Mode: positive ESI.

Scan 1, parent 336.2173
	105.069 (8) "C8H9+"
	107.085 (11) "C8H11+"
	109.101 (9) "C8H13+"
	137.059 (12) "C8H9O2+"
	153.090 (11) "C9H13O2+"
	223.112 (14) "C16H15O+"
	245.154 (32) "C16H21O2+"
	273.147 (19)
	273.182 (8)
	283.168 (8)
	287.126 (10)
	291.159 (42) "C17H23O4+"
	301.141 (17)
	301.177 (23)
	318.207 (17) "C19H28NO3+"
	319.152 (19)
	319.188 (15)
	336.217 (100) "C19H30NO4+ precursor"
Annotation?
Composition C19H30NO4+; not identified further. Estimated probability 0.98. RT 488 s.

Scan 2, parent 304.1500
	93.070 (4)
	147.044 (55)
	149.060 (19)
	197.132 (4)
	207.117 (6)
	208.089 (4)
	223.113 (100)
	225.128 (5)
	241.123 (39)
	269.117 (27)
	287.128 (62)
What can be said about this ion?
Unassigned. RT 489 s.

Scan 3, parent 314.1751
	147.044 (100) "C9H7O2+"
	149.060 (12) "C9H9O2+"
	173.060 (8) "C11H9O2+"
	223.112 (22) "C16H15O+"
	241.123 (11) "C16H17O2+"
	269.117 (6) "C17H17O3+"
	287.128 (15)
	296.236 (7)
	314.175 (20) "C19H24NO3+ precursor"
Identity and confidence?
Composition C19H24NO3+; not identified further. Estimated probability 0.99. RT 493 s.

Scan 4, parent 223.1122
	93.070 (2) "C7H9+"
	95.086 (2)
	107.086 (3) "C8H11+"
	121.101 (3)
	135.081 (2) "C9H11O+"
	135.117 (2)
	145.101 (3)
	163.112 (5)
	165.070 (2) "C13H9+"
	167.071 (3)
	180.094 (6) "C14H12+•"
	181.122 (10)
	191.107 (3)
	195.117 (5) "C15H15+"
	205.123 (2)
	205.158 (2)
	208.088 (26) "C15H12O+•"
	223.112 (100) "C16H15O+ precursor"
Which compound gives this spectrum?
Composition C16H15O+; not identified further. Estimated probability 0.97. May be an in-source fragment of scan 3. RT 494 s.

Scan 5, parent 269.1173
	81.070 (5) "C6H9+"
	147.044 (100) "C9H7O2+"
	149.060 (31) "C9H9O2+"
	173.060 (7) "C11H9O2+"
	195.117 (5) "C15H15+"
	208.089 (17) "C15H12O+•"
	223.112 (48) "C16H15O+"
	241.122 (3)
What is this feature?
Composition C17H17O3+; not identified further. Estimated probability 1.00. RT 495 s.

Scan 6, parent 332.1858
	99.044 (13) "C5H7O2+"
	107.086 (8) "C8H11+"
	153.092 (8) "C9H13O2+"
	167.107 (100) "C10H15O2+"
	185.118 (46) "C10H17O3+"
	205.123 (8) "C13H17O2+"
	212.137 (8)
	213.140 (11)
	223.113 (8) "C16H15O+"
	233.117 (8) "C14H17O3+"
	241.122 (7)
	265.144 (17) "C15H21O4+"
	268.170 (13) "C18H22NO+"
	269.201 (14)
	287.128 (8) "C17H19O4+"
	296.165 (22) "C19H22NO2+"
	314.176 (15) "C19H24NO3+"
	332.186 (63) "C19H26NO4+ precursor"
Best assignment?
Composition C19H26NO4+; not identified further. Estimated probability 0.99. RT 496 s.

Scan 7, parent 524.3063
	81.070 (5) "C6H9+"
	87.044 (3)
	89.060 (22) "C4H9O2+"
	99.044 (100) "C5H7O2+"
	99.080 (7) "C6H11O+"
	133.086 (6) "C6H13O3+"
	143.070 (4) "C7H11O3+"
	177.112 (7) "C8H17O4+"
	313.164 (14)
	347.207 (5) "C17H31O7+"
	524.312 (5) "C24H46NO11+ precursor"
Best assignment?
C24H46NO11+; most likely C24H42O11 as [M+NH4]+. No structure assigned. Estimated probability 0.94. RT 498 s.

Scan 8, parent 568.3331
	81.070 (4) "C6H9+"
	87.044 (4) "C4H7O2+"
	89.060 (29) "C4H9O2+"
	99.044 (100) "C5H7O2+"
	99.081 (8) "C6H11O+"
	133.086 (10) "C6H13O3+"
	177.112 (9) "C8H17O4+"
	282.222 (4) "C20H28N+"
	347.207 (7) "C17H31O7+"
	357.191 (13)
Best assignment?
C26H50NO12+; most likely C26H46O12 as [M+NH4]+. No structure assigned. Estimated probability 0.98. RT 499 s.

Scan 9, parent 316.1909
	81.070 (13) "C6H9+"
	93.070 (48) "C7H9+"
	95.086 (25) "C7H11+"
	105.070 (32) "C8H9+"
	107.086 (19) "C8H11+"
	119.049 (12) "C8H7O+"
	143.086 (13) "C11H11+"
	147.044 (38) "C9H7O2+"
	149.060 (12) "C9H9O2+"
	151.076 (46) "C9H11O2+"
	197.132 (15) "C15H17+"
	199.148 (10) "C15H19+"
	207.117 (23) "C16H15+"
	225.128 (57) "C16H17O+"
	243.138 (25) "C16H19O2+"
	271.133 (31) "C17H19O3+"
	289.144 (31)
	316.191 (100) "C19H26NO3+ precursor"
Identity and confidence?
Composition C19H26NO3+; not identified further. Estimated probability 0.99. RT 500 s.

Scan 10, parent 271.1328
	81.070 (13) "C6H9+"
	91.054 (15) "C7H7+"
	93.070 (100) "C7H9+"
	95.086 (18) "C7H11+"
	105.070 (36) "C8H9+"
	107.086 (19) "C8H11+"
	119.049 (9) "C8H7O+"
	121.065 (17) "C8H9O+"
	143.086 (12) "C11H11+"
	147.044 (31) "C9H7O2+"
	147.080 (9) "C10H11O+"
	149.060 (14) "C9H9O2+"
	151.075 (16) "C9H11O2+"
	155.086 (10) "C12H11+"
	197.133 (10) "C15H17+"
	207.117 (16) "C16H15+"
	210.104 (7)
	225.128 (23) "C16H17O+"
Best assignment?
Composition C17H19O3+; not identified further. Estimated probability 1.00. RT 502 s.

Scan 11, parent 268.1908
	83.086 (12) "C6H11+"
	95.086 (13) "C7H11+"
	100.112 (21) "C6H14N+"
	123.081 (4)
	140.107 (6) "C8H14NO+"
	141.091 (6) "C8H13O2+"
	168.102 (67) "C9H14NO2+"
	169.086 (9) "C9H13O3+"
	233.154 (6) "C15H21O2+"
	250.180 (100) "C15H24NO2+"
	251.165 (4)
Identity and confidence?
Composition C15H26NO3+; not identified further. Estimated probability 1.00. RT 504 s.

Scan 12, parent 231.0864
	111.008 (5) "C5H3O3+"
	129.018 (100) "C5H5O4+"
	139.003 (13)
	157.013 (11) "C6H5O5+"
	185.081 (5) "C9H13O4+"
	213.128 (3)
Which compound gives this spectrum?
Composition C10H15O6+; not identified further. Estimated probability 1.00. RT 515 s.

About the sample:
Source given for the study: environmental samples
Mass spectrometer: Q Exactive
Extract: solid-phase extraction (PPL)
Material: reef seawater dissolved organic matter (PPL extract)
Setting: coral reef, Moorea
Data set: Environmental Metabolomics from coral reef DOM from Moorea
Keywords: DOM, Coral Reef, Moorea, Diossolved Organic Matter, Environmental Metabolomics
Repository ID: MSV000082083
